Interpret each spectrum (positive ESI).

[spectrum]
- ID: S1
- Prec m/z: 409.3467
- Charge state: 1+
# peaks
81.071[9] "C6H9+"
93.071[5] "C7H9+"
95.085[11] "C7H11+"
97.066[7] "C6H9O+"
97.102[7] "C7H13+"
105.071[8]
107.086[12] "C8H11+"
109.101[9] "C8H13+"
119.086[8] "C9H11+"
121.102[10] "C9H13+"
133.101[16] "C10H13+"
135.118[7]
147.117[13] "C11H15+"
149.096[9] "C10H13O+"
149.133[8] "C11H17+"
157.101[9] "C12H13+"
161.096[22] "C11H13O+"
161.133[30] "C12H17+"
162.099[6]
163.112[14] "C11H15O+"
163.147[9] "C12H19+"
173.097[13]
175.112[23] "C12H15O+"
175.148[18] "C13H19+"
189.163[7] "C14H21+"
273.259[18]
311.237[6] "C22H31O+ loss of C7H14"
409.347[100] "precursor"
ID: The ion is C29H45O+. Likely class: Steroids and steroid derivatives. Eluted at 645 s.

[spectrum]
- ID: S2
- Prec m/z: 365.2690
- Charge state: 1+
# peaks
93.070[1]
95.086[1]
107.087[1]
109.029[1]
109.102[2]
119.049[3]
123.044[8] "C7H7O2+"
127.039[9] "C6H7O3+"
137.060[12] "C8H9O2+"
138.061[1]
139.039[100] "C7H7O3+"
140.043[5]
147.043[2]
151.039[7] "C8H7O3+"
151.076[1]
153.016[2]
153.055[8] "C8H9O3+"
155.034[78] "C7H7O4+"
156.037[5]
165.055[43] "C9H9O3+"
166.057[3]
169.049[1]
179.070[3]
180.073[1]
263.241[1]
279.264[1]
347.256[5]
365.268[71] "precursor"
ID: The ion is C22H37O4+. Likely class: Organooxygen compounds. Eluted at 439 s.

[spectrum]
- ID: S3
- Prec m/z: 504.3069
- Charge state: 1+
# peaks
120.967[12]
145.999[4]
164.005[3]
184.073[6]
195.002[16]
215.178[3]
341.306[45] "C21H41O3+"
342.307[14]
363.287[3] "C21H40NaO3+"
381.296[5]
407.330[3]
443.254[11] "C21H41NaO6P+ loss of C2H7NO"
445.268[4] "C21H43NaO6P+ loss of C2H5NO"
461.264[100] "C21H43NaO7P+ loss of C2H5N"
462.264[20]
463.269[8]
501.351[4]
501.386[4]
504.308[10] "precursor"
ID: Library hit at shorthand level: LPE 18:0 | C23H48NO7P | [M+Na]+. Branching and the place of the chain on the backbone are not determined. (lysophosphatidylethanolamine). Eluted at 422 s.

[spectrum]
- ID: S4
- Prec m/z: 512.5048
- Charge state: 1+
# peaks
81.072[2]
95.087[7]
109.102[4] "C8H13+"
123.115[2]
228.232[58] "C14H30NO+"
229.235[11]
240.268[2]
252.231[2]
254.284[10] "C17H36N+"
255.285[2]
257.270[2]
264.269[6]
265.272[2]
266.285[56] "C18H36N+"
267.287[10]
284.295[93] "C18H38NO+"
285.298[19]
286.299[3]
302.305[12] "C18H40NO2+"
303.312[2]
347.095[8]
476.484[12] "C32H62NO+ loss of 2 H2O"
477.487[3]
494.493[100] "C32H64NO2+ loss of H2O"
495.497[36]
496.499[7]
509.549[10]
510.556[5]
ID: C32H65NO3, [M+H]+: Cer 32:0;O2 or an isomer (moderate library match). Belongs to ceramide. Eluted at 638 s.

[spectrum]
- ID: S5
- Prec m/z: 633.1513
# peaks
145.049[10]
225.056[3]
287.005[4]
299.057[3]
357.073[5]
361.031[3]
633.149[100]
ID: Not annotated. Eluted at 552 s.

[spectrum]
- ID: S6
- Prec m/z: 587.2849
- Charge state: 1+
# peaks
91.056[6]
93.071[6] "C7H9+"
95.086[7] "C7H11+"
104.108[7]
105.071[8]
107.086[8] "C8H11+"
109.101[7] "C8H13+"
119.086[10] "C9H11+"
121.101[9] "C9H13+"
131.086[13] "C10H11+"
133.101[14] "C10H13+"
135.117[7] "C10H15+"
139.039[40] "C7H7O3+"
145.102[12] "C11H13+"
147.117[11] "C11H15+"
153.018[100] "C7H5O4+"
154.022[8]
159.117[11] "C12H15+"
161.132[19] "C12H17+"
165.054[16] "C9H9O3+"
171.116[7]
173.133[11] "C13H17+"
175.148[7] "C13H19+"
181.048[21]
184.074[21] "C9H12O4+•"
191.069[9]
241.195[6] "C18H25+"
243.210[8] "C18H27+"
ID: The ion is C32H43O10+. Eluted at 412 s.

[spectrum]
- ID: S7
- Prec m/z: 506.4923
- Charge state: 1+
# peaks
123.116[4]
252.272[7]
256.262[4]
264.269[100] "C18H34N+"
265.273[16]
282.279[17] "C18H36NO+"
ID: Fragments are those of a ceramide. Mass fits Cer 18:1;O2/15:0, C33H65NO3, as [M+H-H2O]+. Double-bond positions are not determined. Eluted at 644 s.

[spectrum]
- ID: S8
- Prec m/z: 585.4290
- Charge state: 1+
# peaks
107.086[39] "C8H11+"
119.086[82] "C9H11+"
121.101[44] "C9H13+"
133.101[76] "C10H13+"
135.117[33] "C10H15+"
145.101[100] "C11H13+"
147.117[42] "C11H15+"
157.102[49] "C12H13+"
159.117[71] "C12H15+"
161.132[31] "C12H17+"
165.090[57] "C10H13O2+"
171.116[53]
173.132[47] "C13H17+"
175.147[46] "C13H19+"
183.116[27] "C14H15+"
185.133[50] "C14H17+"
187.149[32] "C14H19+"
197.133[34] "C15H17+"
203.142[30]
209.132[33]
211.146[29]
221.152[71]
223.148[29] "C17H19+"
352.241[87] "C24H32O2+•"
365.247[27] "C25H33O2+"
491.353[27] "C33H47O3+ loss of C7H10"
504.359[93] "C34H48O3+•"
505.364[34]
ID: Best ion formula, uncertain: C40H57O3+. Eluted at 561 s.
Chance of each structure for C40H56O3 [M+H]+: Antheraxanthin, CC(C=CC=C(C)C=CC1=C(C)CC(O)CC1(C)C)=CC=CC=C(C)C=CC=C(C)C=CC12OC1(C)CC(O)CC2(C)C 0.14; capsanthin, CC(C=CC=C(C)C=CC(=O)C1(C)CC(O)CC1(C)C)=CC=CC=C(C)C=CC=C(C)C=CC1=C(C)CC(O)CC1(C)C 0.08; Flavoxanthin, CC(C=CC=C(C)C=CC1C(C)=CC(O)CC1(C)C)=CC=CC=C(C)C=CC=C(C)C1C=C2C(C)(C)CC(O)CC2(C)O1 0.04; none of these 0.74

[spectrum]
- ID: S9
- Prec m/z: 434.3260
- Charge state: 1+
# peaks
135.103[4]
148.112[18] "C10H14N+"
149.117[6]
176.144[5] "C12H18N+"
250.179[7]
264.190[4]
290.212[9] "C18H28NO2+"
319.252[10] "C20H33NO2+•"
320.257[11]
321.257[7] "C24H33+"
375.229[8]
376.231[4]
388.321[6] "C25H42NO2+ loss of CH2O2"
416.317[8] "C26H42NO3+ loss of H2O"
432.310[4]
434.325[100] "precursor"
ID: The ion is C26H44NO4+. Eluted at 487 s.

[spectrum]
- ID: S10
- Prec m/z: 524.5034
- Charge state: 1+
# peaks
82.067[1]
133.103[1]
190.899[1]
242.249[2]
250.251[2]
251.257[1]
252.268[12] "C17H34N+"
253.270[2]
264.269[100] "C18H34N+"
265.271[20]
266.277[1]
278.282[2]
282.279[13] "C18H36NO+"
283.285[3]
506.493[3]
522.601[2]
ID: ceramide; Cer 18:1;O2/15:0; C33H65NO3; [M+H]+. Eluted at 644 s.

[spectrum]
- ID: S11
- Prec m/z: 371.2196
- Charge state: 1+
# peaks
119.086[2] "C9H11+"
259.058[8]
260.063[3]
339.193[17] "C20H28NaO3+ loss of CH4O"
340.196[5]
341.207[2]
371.219[100] "precursor"
ID: Likely formula C21H32O4 ([M+Na]+, ion C21H32NaO4+). Eluted at 443 s.

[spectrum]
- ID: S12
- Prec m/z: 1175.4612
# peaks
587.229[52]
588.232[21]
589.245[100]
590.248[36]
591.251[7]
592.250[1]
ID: No confident match or formula. Eluted at 517 s.

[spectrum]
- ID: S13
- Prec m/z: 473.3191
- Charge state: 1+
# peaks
249.066[29]
250.068[5]
305.129[60]
306.134[8]
361.193[100] "C21H30O3P+"
362.200[22] "C21H31O3P+•"
417.254[15]
418.253[4]
471.341[5]
ID: Likely formula C29H45O3P ([M+H]+, ion C29H46O3P+). Likely class: Benzene and substituted derivatives. Eluted at 565 s.
Chance of each structure for C29H45O3P [M+H]+: CC(C)(C)c1ccc(OP(C)(=O)Oc2ccc(C(C)(C)C)cc2C(C)(C)C)c(C(C)(C)C)c1 0.25; bis(2,4-ditert-butylphenyl) methyl phosphite, COP(Oc1ccc(C(C)(C)C)cc1C(C)(C)C)Oc1ccc(C(C)(C)C)cc1C(C)(C)C 0.14; Cc1cc(C(C)(C)C)c(OP(O)Oc2ccc(C(C)(C)C)cc2C(C)(C)C)c(C(C)(C)C)c1 0.11; none of these 0.50

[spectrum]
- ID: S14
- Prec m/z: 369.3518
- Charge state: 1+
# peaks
81.071[17]
91.054[15] "C7H7+"
93.071[14] "C7H9+"
95.086[34] "C7H11+"
105.070[23] "C8H9+"
107.086[29] "C8H11+"
109.101[38] "C8H13+"
119.086[27] "C9H11+"
121.102[15] "C9H13+"
123.118[20] "C9H15+"
131.084[10]
133.101[45] "C10H13+"
135.117[48] "C10H15+"
145.101[12] "C11H13+"
147.117[100] "C11H15+"
148.121[18]
149.132[29]
159.117[12] "C12H15+"
161.133[61] "C12H17+"
162.136[10]
163.148[10] "C12H19+"
175.147[30] "C13H19+"
187.147[11]
201.164[11] "C15H21+"
203.178[12]
215.179[22] "C16H23+"
243.210[12] "C18H27+"
369.351[52] "precursor"
ID: The ion is C27H45+. Likely class: Steroids and steroid derivatives. Eluted at 653 s.

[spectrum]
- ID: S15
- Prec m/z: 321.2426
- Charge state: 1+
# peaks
81.071[9] "C6H9+"
93.072[4]
95.086[10] "C7H11+"
105.070[4] "C8H9+"
107.085[7] "C8H11+"
109.065[12] "C7H9O+"
109.102[11] "C8H13+"
119.087[5]
121.100[6]
123.080[8] "C8H11O+"
123.117[10] "C9H15+"
133.102[6] "C10H13+"
135.080[14] "C9H11O+"
135.117[4]
136.086[4]
137.096[5] "C9H13O+"
145.102[3]
147.118[7]
149.097[17] "C10H13O+"
149.132[7] "C11H17+"
151.111[100] "C10H15O+"
152.115[12]
159.116[5]
165.129[6]
177.128[9] "C12H17O+"
261.218[6]
303.230[10]
321.242[48] "precursor"
ID: The ion is C20H33O3+. Eluted at 479 s.
Chance of each structure for C20H32O3 [M+H]+: 12,15-Epoxy-13,14-dimethyloctadeca-12,14,16-trienoic acid, CC=Cc1oc(CCCCCCCCCCC(=O)O)c(C)c1C 0.27; 6-Oxocativic acid, CC1=CC(=O)C2C(C)(C)CCCC2(C)C1CCC(C)CC(=O)O 0.07; none of these 0.66

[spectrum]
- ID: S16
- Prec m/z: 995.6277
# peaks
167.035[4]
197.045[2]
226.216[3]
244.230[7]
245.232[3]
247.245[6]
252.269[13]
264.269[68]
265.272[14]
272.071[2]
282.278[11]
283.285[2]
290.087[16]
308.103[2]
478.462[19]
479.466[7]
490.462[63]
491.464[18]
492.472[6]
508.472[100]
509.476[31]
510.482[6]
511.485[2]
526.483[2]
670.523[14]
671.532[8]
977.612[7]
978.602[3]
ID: Unknown. Eluted at 578 s.

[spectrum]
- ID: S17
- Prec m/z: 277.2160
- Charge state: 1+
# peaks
79.055[48] "C6H7+"
81.071[41]
91.055[59] "C7H7+"
93.071[100] "C7H9+"
95.086[50] "C7H11+"
105.071[49] "C8H9+"
107.086[70] "C8H11+"
109.102[22] "C8H13+"
119.085[30] "C9H11+"
121.101[74] "C9H13+"
129.071[15]
131.086[26] "C10H11+"
133.101[35] "C10H13+"
135.117[52] "C10H15+"
145.101[18] "C11H13+"
147.116[57] "C11H15+"
149.024[11]
149.097[12] "C10H13O+"
149.132[40] "C11H17+"
161.095[14]
161.132[33] "C12H17+"
163.112[16] "C11H15O+"
163.147[28]
171.117[12]
175.112[12] "C12H15O+"
175.148[25] "C13H19+"
189.126[11]
277.216[27] "precursor"
ID: The ion is C18H29O2+. Eluted at 441 s.

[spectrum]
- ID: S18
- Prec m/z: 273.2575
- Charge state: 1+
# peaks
79.055[5] "C6H7+"
81.071[28] "C6H9+"
91.055[9]
93.071[30]
95.087[43]
105.070[12] "C8H9+"
107.086[42] "C8H11+"
109.101[25] "C8H13+"
119.085[20] "C9H11+"
121.101[40] "C9H13+"
122.102[4]
123.117[20] "C9H15+"
133.101[14] "C10H13+"
135.117[18] "C10H15+"
137.133[23] "C10H17+"
138.137[5]
147.117[16] "C11H15+"
148.121[5]
149.132[100] "C11H17+"
150.137[10]
161.132[23] "C12H17+"
163.148[13] "C12H19+"
175.148[12] "C13H19+ loss of C7H14"
177.162[5]
189.162[12]
203.178[8]
217.194[6]
273.260[8] "precursor"
ID: The ion is C20H33+. Eluted at 486 s.

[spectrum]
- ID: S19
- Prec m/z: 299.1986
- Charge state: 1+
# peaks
81.070[19] "C6H9+"
91.055[27] "C7H7+"
93.070[13] "C7H9+"
105.070[28] "C8H9+"
109.101[100] "C8H13+"
117.069[16]
119.086[16] "C9H11+"
121.064[11] "C8H9O+"
128.061[16] "C10H8+•"
130.077[8]
131.086[19] "C10H11+"
133.101[15] "C10H13+"
142.078[16] "C11H10+•"
143.084[21]
145.101[28] "C11H13+"
155.086[19] "C12H11+"
156.093[10]
157.101[26] "C12H13+"
158.108[15] "C12H14+•"
159.116[12] "C12H15+"
161.095[13] "C9H14NaO+"
169.100[10]
173.131[10]
181.101[11]
183.115[21]
197.131[13]
199.147[12]
209.131[8]
ID: The ion is C18H28NaO2+. This ion alone may not settle the call. Eluted at 445 s.

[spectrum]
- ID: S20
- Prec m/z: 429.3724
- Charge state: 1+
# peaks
135.082[4]
137.096[5] "C9H13O+"
139.074[3]
149.096[11] "C10H13O+"
163.112[21] "C11H15O+"
164.116[3]
165.091[100] "C10H13O2+"
166.095[15]
173.133[4]
175.111[6]
177.091[20] "C11H13O2+"
177.128[4] "C12H17O+"
178.093[3]
179.106[3]
187.112[4] "C13H15O+"
189.128[4] "C13H17O+"
190.097[3]
191.107[16] "C12H15O2+"
192.110[3]
201.125[3]
205.122[17] "C13H17O2+"
219.138[7] "C14H19O2+"
233.152[5]
247.170[3]
275.199[3]
303.229[3]
401.341[3]
429.372[14] "precursor"
ID: The ion is C29H49O2+. Likely class: Prenol lipids. Eluted at 612 s.
Chance of each structure for C29H48O2 [M+H]+: Cc1c(C)c2c(c(C)c1O)CCC(C)(C=CCC(C)CCCC(C)CCCC(C)C)O2 0.26; none of these 0.74

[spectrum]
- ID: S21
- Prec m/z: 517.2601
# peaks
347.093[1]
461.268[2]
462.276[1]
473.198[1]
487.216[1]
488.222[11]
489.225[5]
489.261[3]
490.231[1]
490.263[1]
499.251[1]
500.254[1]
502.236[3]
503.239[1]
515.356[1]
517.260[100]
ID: Unassigned. Eluted at 655 s.

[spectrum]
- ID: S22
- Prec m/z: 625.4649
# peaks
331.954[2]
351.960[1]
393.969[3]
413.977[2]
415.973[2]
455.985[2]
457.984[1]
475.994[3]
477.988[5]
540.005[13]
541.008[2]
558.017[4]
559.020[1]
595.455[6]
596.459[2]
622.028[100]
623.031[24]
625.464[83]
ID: Unknown. Eluted at 507 s.

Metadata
Organism: Kyphosus vaigiensis
MS platform: maXis
Preparation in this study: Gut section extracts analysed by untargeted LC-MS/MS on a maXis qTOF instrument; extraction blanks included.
Run details: material: gut (foregut or midgut); setting: wild-caught; treatment: wild diet
Dataset: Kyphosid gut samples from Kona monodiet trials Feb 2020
Tags: fish, seaweed, digestion, metabolomics
